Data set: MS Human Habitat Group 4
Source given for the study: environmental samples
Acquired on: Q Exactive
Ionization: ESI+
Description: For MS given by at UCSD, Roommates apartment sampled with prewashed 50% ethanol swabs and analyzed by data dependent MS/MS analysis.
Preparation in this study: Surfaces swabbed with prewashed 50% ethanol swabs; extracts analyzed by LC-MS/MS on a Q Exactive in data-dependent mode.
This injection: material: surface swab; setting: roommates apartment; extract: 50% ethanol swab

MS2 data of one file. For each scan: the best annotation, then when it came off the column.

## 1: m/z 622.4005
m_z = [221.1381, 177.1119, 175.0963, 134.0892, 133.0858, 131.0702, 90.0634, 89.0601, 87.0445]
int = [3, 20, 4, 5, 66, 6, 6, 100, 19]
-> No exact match. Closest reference: dodecaethylene glycol, OCCOCCOCCOCCOCCOCCOCCOCCOCCOCCOCCOCCO ([M+NH4]+ 564.3590), shifted by +58.0419 (+C3H6O). So [M+NH4]+ of C27H56O14. The formula is firmer than the structure. It comes off at 2.6 min.
Assigned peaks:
87.0445 C4H7O2+
89.0601 C4H9O2+
131.0702 C6H11O3+
175.0963 C8H15O4+
221.1381 C10H21O5+

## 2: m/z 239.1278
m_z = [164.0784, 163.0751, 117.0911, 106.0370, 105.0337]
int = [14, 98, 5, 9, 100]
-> Likely formula C13H18O4 ([M+H]+, ion C13H19O4+). Class: Benzene and substituted derivatives. It comes off at 3.8 min.
Assigned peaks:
105.0337 C7H5O+ loss of C6H14O3
117.0911 C6H13O2+ loss of C7H6O2
163.0751 C10H11O2+ loss of C3H8O2

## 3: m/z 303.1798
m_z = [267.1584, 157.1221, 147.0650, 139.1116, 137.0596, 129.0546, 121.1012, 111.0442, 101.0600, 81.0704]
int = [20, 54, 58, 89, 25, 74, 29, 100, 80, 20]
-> The ion is C15H27O6+. It comes off at 4.0 min.
Assigned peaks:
81.0704 C6H9+
101.0600 C5H9O2+
111.0442 C6H7O2+ loss of C9H20O4
121.1012 C9H13+ loss of C6H14O6
129.0546 C6H9O3+ loss of C9H18O3
137.0596 C8H9O2+ loss of C7H18O4
139.1116 C9H15O+ loss of C6H12O5
147.0650 C6H11O4+ loss of C9H16O2
157.1221 C9H17O2+ loss of C6H10O4
267.1584 C15H23O4+ loss of 2 H2O

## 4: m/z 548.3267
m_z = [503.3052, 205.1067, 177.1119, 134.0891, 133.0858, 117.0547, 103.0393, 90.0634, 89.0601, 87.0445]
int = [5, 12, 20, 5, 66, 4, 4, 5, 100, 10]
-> Likely formula C23H46O13 ([M+NH4]+, ion C23H50NO13+). Class: Carboxylic acids and derivatives. It comes off at 2.6 min.
Assigned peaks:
87.0445 C4H7O2+
89.0601 C4H9O2+
117.0547 C5H9O3+
205.1067 C9H17O5+
503.3052 C22H47O12+ loss of CH3NO
Possible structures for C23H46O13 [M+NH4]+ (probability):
O=C(O)CCOCCOCCOCCOCCOCCOCCOCCOCCOCCOCCO 0.20
COC(=O)COCCOCCOCCOCCOCCOCCOCCOCCOCCOCCO 0.12
O=COCCOCCOCCOCCOCCOCCOCCOCCOCCOCCOCCO (in silico) 0.11
not listed 0.57

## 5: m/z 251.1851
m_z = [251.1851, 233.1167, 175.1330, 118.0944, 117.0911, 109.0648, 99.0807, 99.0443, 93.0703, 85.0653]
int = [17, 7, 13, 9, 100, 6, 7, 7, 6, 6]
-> Likely formula C12H26O5 ([M+H]+, ion C12H27O5+). Class: Organooxygen compounds. It comes off at 2.5 min.
Assigned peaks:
85.0653 C5H9O+ loss of C7H18O4
93.0703 C7H9+ loss of C5H18O5
99.0443 C5H7O2+ loss of C7H20O3
99.0807 C6H11O+ loss of C6H16O4
109.0648 C7H9O+ loss of C5H18O4
117.0911 C6H13O2+ loss of C6H14O3
175.1330 C9H19O3+ loss of C3H8O2
251.1851 precursor

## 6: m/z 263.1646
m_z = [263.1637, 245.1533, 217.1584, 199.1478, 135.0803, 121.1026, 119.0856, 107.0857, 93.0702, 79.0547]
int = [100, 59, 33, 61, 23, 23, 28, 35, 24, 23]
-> The ion is C16H23O3+. It comes off at 3.9 min.
Assigned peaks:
79.0547 C6H7+ loss of C10H16O3
93.0702 C7H9+ loss of C9H14O3
107.0857 C8H11+ loss of C8H12O3
119.0856 C9H11+ loss of C7H12O3
135.0803 C9H11O+ loss of C7H12O2
199.1478 C15H19+ loss of CH2O2 + H2O
217.1584 C15H21O+ loss of CH2O2
245.1533 C16H21O2+ loss of H2O
263.1637 precursor

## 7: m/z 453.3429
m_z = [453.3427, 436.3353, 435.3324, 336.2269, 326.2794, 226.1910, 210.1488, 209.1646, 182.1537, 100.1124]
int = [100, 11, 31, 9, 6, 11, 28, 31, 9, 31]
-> The ion is C24H45N4O4+. Class: Lactams. It comes off at 2.5 min.
Assigned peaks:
100.1124 C6H14N+
182.1537 C11H20NO+
209.1646 C12H21N2O+
210.1488 C12H20NO2+
226.1910 C12H24N3O+
326.2794 C18H36N3O2+ loss of C6H9NO2
336.2269 C18H30N3O3+ loss of C6H15NO
435.3324 C24H43N4O3+ loss of H2O
453.3427 precursor

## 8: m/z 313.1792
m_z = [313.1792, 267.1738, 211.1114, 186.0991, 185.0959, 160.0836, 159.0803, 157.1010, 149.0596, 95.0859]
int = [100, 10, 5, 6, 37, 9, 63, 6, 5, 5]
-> The ion is C20H25O3+. Class: Prenol lipids. It comes off at 4.1 min.
Assigned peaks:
95.0859 C7H11+
149.0596 C9H9O2+ loss of C11H16O
157.1010 C12H13+ loss of C8H12O3
159.0803 C11H11O+ loss of C9H14O2
185.0959 C13H13O+ loss of C7H12O2
211.1114 C15H15O+ loss of C5H10O2
267.1738 C19H23O+ loss of CH2O2
313.1792 precursor

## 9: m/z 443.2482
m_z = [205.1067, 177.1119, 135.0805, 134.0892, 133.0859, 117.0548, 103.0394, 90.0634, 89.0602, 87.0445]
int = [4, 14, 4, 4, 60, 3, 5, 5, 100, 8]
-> Likely formula C19H38O11 ([M+H]+, ion C19H39O11+). Class: Carboxylic acids and derivatives. It comes off at 2.4 min.
Assigned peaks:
87.0445 C4H7O2+
89.0602 C4H9O2+
103.0394 C4H7O3+
Possible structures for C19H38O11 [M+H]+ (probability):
O=C(O)CCOCCOCCOCCOCCOCCOCCOCCOCCO 0.17
O=COCCOCCOCCOCCOCCOCCOCCOCCOCCO (in silico) 0.14
COC(=O)COCCOCCOCCOCCOCCOCCOCCOCCO 0.03
not listed 0.66

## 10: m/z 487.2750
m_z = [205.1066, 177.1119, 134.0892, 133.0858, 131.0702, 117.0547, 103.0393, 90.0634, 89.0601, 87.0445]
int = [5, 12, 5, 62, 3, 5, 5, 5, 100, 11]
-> The ion is C21H43O12+. Class: Carboxylic acids and derivatives. It comes off at 2.6 min.
Assigned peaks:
87.0445 C4H7O2+
89.0601 C4H9O2+
103.0393 C4H7O3+
117.0547 C5H9O3+
205.1066 C9H17O5+

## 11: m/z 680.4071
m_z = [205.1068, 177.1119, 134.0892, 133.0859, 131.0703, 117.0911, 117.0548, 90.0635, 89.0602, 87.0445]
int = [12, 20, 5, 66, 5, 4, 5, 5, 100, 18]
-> Likely formula C29H58O16 ([M+NH4]+, ion C29H62NO16+). Class: Carboxylic acids and derivatives. It comes off at 2.8 min.
Assigned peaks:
87.0445 C4H7O2+
89.0602 C4H9O2+
117.0548 C5H9O3+
131.0703 C6H11O3+
205.1068 C9H17O5+
Possible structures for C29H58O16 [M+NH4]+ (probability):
O=C(O)CCOCCOCCOCCOCCOCCOCCOCCOCCOCCOCCOCCOCCOCCO 0.21
COC(=O)COCCOCCOCCOCCOCCOCCOCCOCCOCCOCCOCCOCCOCCO 0.11
O=COCCOCCOCCOCCOCCOCCOCCOCCOCCOCCOCCOCCOCCOCCO (in silico) 0.04
not listed 0.64

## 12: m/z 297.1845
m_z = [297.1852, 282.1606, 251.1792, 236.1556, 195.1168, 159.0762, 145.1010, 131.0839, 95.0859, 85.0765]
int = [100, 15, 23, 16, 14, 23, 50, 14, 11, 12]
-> The ion is C20H25O2+. Class: Prenol lipids. It comes off at 4.0 min.
Assigned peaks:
95.0859 C7H11+
145.1010 C11H13+ loss of C9H12O2
195.1168 C15H15+ loss of C5H10O2
236.1556 C18H20+•
251.1792 C19H23+ loss of CH2O2
282.1606 C19H22O2+•
297.1852 precursor

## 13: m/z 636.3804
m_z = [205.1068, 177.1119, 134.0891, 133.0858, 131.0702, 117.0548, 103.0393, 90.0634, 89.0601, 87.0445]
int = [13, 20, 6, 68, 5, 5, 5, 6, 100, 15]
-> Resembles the [M+NH4]+ spectrum of HO-PEG13-OH (OCCOCCOCCOCCOCCOCCOCCOCCOCCOCCOCCOCCOCCO, m/z 608.3852); the precursor differs by +CO. Ion C27H58NO15+, neutral C27H54O15. The link is tentative. It comes off at 2.8 min.
Assigned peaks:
87.0445 C4H7O2+
89.0601 C4H9O2+
117.0548 C5H9O3+
205.1068 C9H17O5+

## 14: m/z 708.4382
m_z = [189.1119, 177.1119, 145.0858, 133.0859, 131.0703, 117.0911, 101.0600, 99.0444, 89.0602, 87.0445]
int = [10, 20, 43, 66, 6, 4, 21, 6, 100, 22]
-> Likely formula C31H62O16 ([M+NH4]+, ion C31H66NO16+). It comes off at 2.8 min.
Assigned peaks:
87.0445 C4H7O2+
89.0602 C4H9O2+
99.0444 C5H7O2+
101.0600 C5H9O2+
117.0911 C6H13O2+
131.0703 C6H11O3+
145.0858 C7H13O3+
189.1119 C9H17O4+
Possible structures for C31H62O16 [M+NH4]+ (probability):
OCCOCCOCCOCCOCCOCCOCCOCCOCCOCCOCCOCCOCCOCCOCC1CO1 0.11
CCOC(=O)CCOCCOCCOCCOCCOCCOCCOCCOCCOCCOCCOCCOCCOCCO (in silico) 0.07
not listed 0.82

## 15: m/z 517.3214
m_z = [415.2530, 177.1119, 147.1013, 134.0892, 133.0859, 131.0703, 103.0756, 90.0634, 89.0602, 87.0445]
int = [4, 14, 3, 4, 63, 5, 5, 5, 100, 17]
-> Likely formula C23H48O12 ([M+H]+, ion C23H49O12+). Class: Organooxygen compounds. It comes off at 2.5 min.
Assigned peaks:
87.0445 C4H7O2+
89.0602 C4H9O2+
103.0756 C5H11O2+
131.0703 C6H11O3+
Possible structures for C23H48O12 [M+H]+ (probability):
COCCOCCOCCOCCOCCOCCOCCOCCOCCOCCOCCO 0.13
OCCOCCOCCOCCOCCOCCCOCCOCCOCCOCCOCCO (in silico) 0.05
CC(O)COCCOCCOCCOCCOCCOCCOCCOCCOCCOCCO 0.04
not listed 0.78

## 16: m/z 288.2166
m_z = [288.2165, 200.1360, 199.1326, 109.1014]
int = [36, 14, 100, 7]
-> The ion is C15H30NO4+. It comes off at 2.3 min.
Assigned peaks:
109.1014 C8H13+ loss of C7H17NO4
199.1326 C11H19O3+ loss of C4H11NO
288.2165 precursor

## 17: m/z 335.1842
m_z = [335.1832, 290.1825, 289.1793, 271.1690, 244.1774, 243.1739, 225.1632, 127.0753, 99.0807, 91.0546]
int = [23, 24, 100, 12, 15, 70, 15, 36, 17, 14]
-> The ion is C19H27O5+. It comes off at 3.9 min.
Assigned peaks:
91.0546 C7H7+
99.0807 C6H11O+
127.0753 C7H11O2+
225.1632 C17H21+ loss of C2H6O5
243.1739 C17H23O+ loss of C2H4O4
271.1690 C18H23O2+ loss of CH2O2 + H2O
289.1793 C18H25O3+ loss of CH2O2
335.1832 precursor

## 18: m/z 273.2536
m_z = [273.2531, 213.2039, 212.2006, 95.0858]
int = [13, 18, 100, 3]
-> The ion is C15H33N2O2+. It comes off at 3.9 min.
Assigned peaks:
212.2006 C13H26NO+ loss of C2H7NO
273.2531 precursor

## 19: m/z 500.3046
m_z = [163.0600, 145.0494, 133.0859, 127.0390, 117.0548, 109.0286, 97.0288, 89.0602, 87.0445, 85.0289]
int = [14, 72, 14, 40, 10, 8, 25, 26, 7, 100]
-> Likely formula C22H42O11 ([M+NH4]+, ion C22H46NO11+). Class: Fatty Acyls. It comes off at 3.8 min.
Assigned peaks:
85.0289 C4H5O2+
87.0445 C4H7O2+
89.0602 C4H9O2+
97.0288 C5H5O2+
109.0286 C6H5O2+
117.0548 C5H9O3+
127.0390 C6H7O3+
145.0494 C6H9O4+
163.0600 C6H11O5+
Possible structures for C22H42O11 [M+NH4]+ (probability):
decyl beta-maltopyranoside, CCCCCCCCCCOC1OC(CO)C(OC2OC(CO)C(O)C(O)C2O)C(O)C1O 0.09
CCCCCCCCCCOC1OC(CO)C(O)C(O)C1OC1OC(CO)C(O)C(O)C1O 0.07
not listed 0.84

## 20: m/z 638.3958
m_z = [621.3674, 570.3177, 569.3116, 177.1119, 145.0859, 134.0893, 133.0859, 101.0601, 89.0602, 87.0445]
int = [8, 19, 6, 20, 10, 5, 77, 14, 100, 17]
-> Likely formula C27H56O15 ([M+NH4]+, ion C27H60NO15+). Class: Glycerolipids. It comes off at 2.4 min.
Assigned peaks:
87.0445 C4H7O2+
89.0602 C4H9O2+
101.0601 C5H9O2+
145.0859 C7H13O3+
621.3674 C27H57O15+ loss of NH3
Possible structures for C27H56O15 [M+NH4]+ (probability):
OCCOCCOCCOCCOCCOCCOCCOCCOCCOCCOCCOCOCCOCCO 0.11
OCCOCCOCCOCCOCCOCCOCC(O)COCCOCCOCCOCCOCCOCCO (in silico) 0.10
not listed 0.79

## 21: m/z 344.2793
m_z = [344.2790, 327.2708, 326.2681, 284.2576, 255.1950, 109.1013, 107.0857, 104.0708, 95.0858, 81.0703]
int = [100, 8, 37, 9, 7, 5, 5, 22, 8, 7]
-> The ion is C19H38NO4+. It comes off at 3.9 min.
Assigned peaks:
81.0703 C6H9+
95.0858 C7H11+
104.0708 C4H10NO2+
107.0857 C8H11+
109.1013 C8H13+
255.1950 C15H27O3+ loss of C4H11NO
284.2576 C17H34NO2+ loss of C2H4O2
326.2681 C19H36NO3+ loss of H2O
344.2790 precursor

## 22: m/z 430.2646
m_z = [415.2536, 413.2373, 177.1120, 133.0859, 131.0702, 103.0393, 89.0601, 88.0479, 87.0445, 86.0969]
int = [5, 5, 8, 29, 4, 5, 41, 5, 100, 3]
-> Likely formula C18H36O10 ([M+NH4]+, ion C18H40NO10+). It comes off at 2.5 min.
Assigned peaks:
87.0445 C4H7O2+
89.0601 C4H9O2+
103.0393 C4H7O3+
413.2373 C18H37O10+ loss of NH3
Possible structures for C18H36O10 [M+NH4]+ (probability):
CC(=O)OCCOCCOCCOCCOCCOCCOCCOCCO (in silico) 0.19
OCCOCCOCCOC=COCCOCCOCCOCCOCCO 0.04
not listed 0.77

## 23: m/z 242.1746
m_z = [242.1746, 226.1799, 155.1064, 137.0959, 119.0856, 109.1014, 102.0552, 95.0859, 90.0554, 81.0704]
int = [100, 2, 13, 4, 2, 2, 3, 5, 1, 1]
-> The ion is C13H24NO3+. It comes off at 3.2 min.
Assigned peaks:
81.0704 C6H9+ loss of C7H15NO3
95.0859 C7H11+ loss of C6H13NO3
109.1014 C8H13+ loss of C5H11NO3
119.0856 C9H11+ loss of C4H13NO3
137.0959 C9H13O+ loss of C4H11NO2
155.1064 C9H15O2+ loss of C4H9NO
242.1746 precursor

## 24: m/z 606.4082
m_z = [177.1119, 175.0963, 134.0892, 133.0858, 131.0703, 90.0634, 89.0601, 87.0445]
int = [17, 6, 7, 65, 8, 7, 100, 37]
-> Likely formula C27H56O13 ([M+NH4]+, ion C27H60NO13+). Class: Organooxygen compounds. It comes off at 2.6 min.
Assigned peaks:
87.0445 C4H7O2+
89.0601 C4H9O2+
131.0703 C6H11O3+
175.0963 C8H15O4+

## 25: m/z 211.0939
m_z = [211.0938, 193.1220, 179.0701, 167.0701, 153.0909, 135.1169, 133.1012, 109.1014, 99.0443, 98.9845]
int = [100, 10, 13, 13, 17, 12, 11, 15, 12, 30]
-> Likely formula C9H16O4 ([M+Na]+, ion C9H16NaO4+). Class: Fatty Acyls. This ion alone may not settle the call. It comes off at 2.8 min.
Assigned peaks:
99.0443 C5H7O2+ loss of C4H9NaO2
109.1014 C8H13+ loss of CH3NaO4
153.0909 C9H13O2+ loss of H3NaO2
211.0938 precursor

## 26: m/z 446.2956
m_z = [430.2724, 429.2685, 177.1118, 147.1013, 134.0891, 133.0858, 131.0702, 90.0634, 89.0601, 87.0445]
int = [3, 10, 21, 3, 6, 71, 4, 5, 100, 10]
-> Likely formula C19H40O10 ([M+NH4]+, ion C19H44NO10+). Class: Organooxygen compounds. It comes off at 2.3 min.
Assigned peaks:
87.0445 C4H7O2+
89.0601 C4H9O2+
429.2685 C19H41O10+ loss of NH3
Possible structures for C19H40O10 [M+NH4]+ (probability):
CC(O)COCCOCCOCCOCCOCCOCCOCCOCCO 0.27
CC(CO)OCCOCCOCCOCCOCCOCCOCCOCCO (in silico) 0.09
nonaethylene glycol monomethyl ether, COCCOCCOCCOCCOCCOCCOCCOCCOCCO 0.07
OCCCOCCOCCOCCOCCOCCOCCOCCOCCO (in silico) 0.04
not listed 0.53

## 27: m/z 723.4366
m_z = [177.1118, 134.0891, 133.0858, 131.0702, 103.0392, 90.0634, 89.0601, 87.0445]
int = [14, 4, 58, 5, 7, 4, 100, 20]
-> [M+H]+ of C32H66O17: HO-PEG16-OH, OCCOCCOCCOCCOCCOCCOCCOCCOCCOCCOCCOCCOCCOCCOCCOCCO. Class: Organooxygen compounds. It comes off at 2.7 min.
Assigned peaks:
87.0445 C4H7O2+
89.0601 C4H9O2+ (piece *CCOCCO)
103.0392 C4H7O3+
131.0702 C6H11O3+
Possible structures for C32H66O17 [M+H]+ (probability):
HO-PEG16-OH, OCCOCCOCCOCCOCCOCCOCCOCCOCCOCCOCCOCCOCCOCCOCCOCCO 0.95
not listed 0.05

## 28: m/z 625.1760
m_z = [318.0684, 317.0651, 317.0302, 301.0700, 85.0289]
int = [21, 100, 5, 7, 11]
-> Level 2: isorhamnetin-3-O-rutinoside | C28H32O16 | [M+H]+ | COc1cc(-c2oc3cc(O)cc(O)c3c(=O)c2OC2OC(COC3OC(C)C(O)C(O)C3O)C(O)C(O)C2O)ccc1O The spectrum does not separate it from Isorhamnetin 3-O-neohesperidoside (COc1cc(-c2oc3cc(O)cc(O)c3c(=O)c2OC2OC(CO)C(O)C(O)C2OC2OC(C)C(O)C(O)C2O)ccc1O). Class: Flavonoids. It comes off at 2.6 min.
Assigned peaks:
85.0289 C4H5O2+
317.0651 C16H13O7+

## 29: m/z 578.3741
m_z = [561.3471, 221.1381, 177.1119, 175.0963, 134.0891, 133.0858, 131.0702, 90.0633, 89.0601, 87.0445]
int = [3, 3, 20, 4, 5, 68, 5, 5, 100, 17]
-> Likely formula C25H52O13 ([M+NH4]+, ion C25H56NO13+). Class: Organooxygen compounds. It comes off at 2.6 min.
Assigned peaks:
87.0445 C4H7O2+
89.0601 C4H9O2+
131.0702 C6H11O3+
Possible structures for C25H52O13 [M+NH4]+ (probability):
COCCOCCOCCOCCOCCOCCOCCOCCOCCOCCOCCOCCO 0.30
CC(O)COCCOCCOCCOCCOCCOCCOCCOCCOCCOCCOCCO 0.13
OCCCOCCOCCOCCOCCOCCOCCOCCOCCOCCOCCOCCO (in silico) 0.04
not listed 0.53

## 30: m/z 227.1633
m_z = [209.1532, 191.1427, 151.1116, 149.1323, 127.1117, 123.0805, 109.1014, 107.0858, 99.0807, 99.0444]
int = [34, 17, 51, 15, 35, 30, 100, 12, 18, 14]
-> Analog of 7-methylidene-10-oxo-4-propan-2-ylundec-5-enoic acid (C=C(C=CC(CCC(=O)O)C(C)C)CCC(C)=O); mass difference -26.0157, -C2H2. Ion C13H23O3+, neutral C13H22O3. The formula is firmer than the structure. It comes off at 2.5 min.
Assigned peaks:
99.0444 C5H7O2+ loss of C8H16O
107.0858 C8H11+ loss of C5H12O3
109.1014 C8H13+ loss of C5H10O3
123.0805 C8H11O+ loss of C5H12O2
127.1117 C8H15O+ loss of C5H8O2
149.1323 C11H17+ loss of C2H6O3
151.1116 C10H15O+ loss of C3H8O2
191.1427 C13H19O+ loss of 2 H2O
209.1532 C13H21O2+ loss of H2O

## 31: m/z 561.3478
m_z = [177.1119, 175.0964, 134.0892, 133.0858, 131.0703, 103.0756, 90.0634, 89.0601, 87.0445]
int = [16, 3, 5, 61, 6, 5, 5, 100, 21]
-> The ion is C25H53O13+. Class: Organooxygen compounds. It comes off at 2.6 min.
Assigned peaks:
87.0445 C4H7O2+
89.0601 C4H9O2+
103.0756 C5H11O2+
131.0703 C6H11O3+

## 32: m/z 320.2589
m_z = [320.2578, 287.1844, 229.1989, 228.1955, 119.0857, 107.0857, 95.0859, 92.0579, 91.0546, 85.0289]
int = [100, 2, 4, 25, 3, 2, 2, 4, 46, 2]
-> Likely formula C20H34NO2 ([M]+, ion C20H34NO2+). It comes off at 3.7 min.
Assigned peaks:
85.0289 C4H5O2+
91.0546 C7H7+
119.0857 C9H11+
228.1955 C13H26NO2+ loss of C7H8
320.2578 precursor
Possible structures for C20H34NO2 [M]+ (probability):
C[N+](C)(CCCCCCCCCCC(=O)O)Cc1ccccc1 (in silico) 0.21
not listed 0.79

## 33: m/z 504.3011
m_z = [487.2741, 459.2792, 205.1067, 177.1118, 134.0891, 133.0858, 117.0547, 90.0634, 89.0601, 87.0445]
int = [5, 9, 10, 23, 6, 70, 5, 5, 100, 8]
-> Likely formula C21H42O12 ([M+NH4]+, ion C21H46NO12+). Class: Carboxylic acids and derivatives. It comes off at 2.5 min.
Assigned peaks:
87.0445 C4H7O2+
89.0601 C4H9O2+
117.0547 C5H9O3+
205.1067 C9H17O5+
459.2792 C20H43O11+ loss of CH3NO
487.2741 C21H43O12+ loss of NH3
Possible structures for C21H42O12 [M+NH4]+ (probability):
O=C(O)CCOCCOCCOCCOCCOCCOCCOCCOCCOCCO 0.15
COC(=O)COCCOCCOCCOCCOCCOCCOCCOCCOCCO 0.07
not listed 0.78

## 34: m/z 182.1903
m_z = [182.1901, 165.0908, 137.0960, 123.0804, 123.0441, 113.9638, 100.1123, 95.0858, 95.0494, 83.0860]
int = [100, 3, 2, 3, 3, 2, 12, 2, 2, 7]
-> The ion is C12H24N+. It comes off at 2.5 min.
Assigned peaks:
83.0860 C6H11+ loss of C6H13N
95.0858 C7H11+ loss of C5H13N
100.1123 C6H14N+ loss of C6H10
182.1901 precursor

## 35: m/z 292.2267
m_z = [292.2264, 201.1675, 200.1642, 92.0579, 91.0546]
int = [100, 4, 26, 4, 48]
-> Likely formula C18H30NO2 ([M]+, ion C18H30NO2+). Class: Benzene and substituted derivatives. It comes off at 3.0 min.
Assigned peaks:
91.0546 C7H7+
200.1642 C11H22NO2+ loss of C7H8
292.2264 precursor
Possible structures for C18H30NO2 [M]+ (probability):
C[N+](C)(CCCCCCCCC(=O)O)Cc1ccccc1 (in silico) 0.21
not listed 0.79
